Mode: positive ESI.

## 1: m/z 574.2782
184.0733:100[C5H15NO4P+] 104.1073:97[C5H14NO+] 86.0969:71[C5H12N+] 124.9999:32[C2H6O4P+] 70.0657:22[C4H8N+] 91.0546:19[C7H7+] 98.9846:17[H4O4P+] 60.0815:17[C3H10N+] 79.0548:15[C6H7+] 84.0813:14[C5H10N+] 574.2761:14[C27H45NO10P+ (precursor)] 556.2670:14[C27H43NO9P+ loss of H2O] 105.0702:14[C8H9+] 131.0857:11[C10H11+] 93.0703:11[C7H9+] 67.0549:11[C5H7+] 117.0700:9[C9H9+] 119.0856:9[C9H11+] 81.0704:9[C6H9+] 129.0703:8[C10H9+] 415.2480:8 71.0735:8 185.0766:8 433.2577:7 110.0716:7 538.2571:7[C27H41NO8P+ loss of 2 H2O] 129.1023:7 72.0814:7[C4H10N+]
Interpretation: Formula only (level 4): ion C27H45NO10P+; adduct uncertain. Eluted at 144 s.

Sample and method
Species: Mus musculus
Mass spectrometer: Q Exactive
Material: heart slices
Extract: methanol-water (1:1)
Latitude and longitude as deposited: 35.19 N, 97.44 W
Method: C8 column, positive mode, Q Exactive
Data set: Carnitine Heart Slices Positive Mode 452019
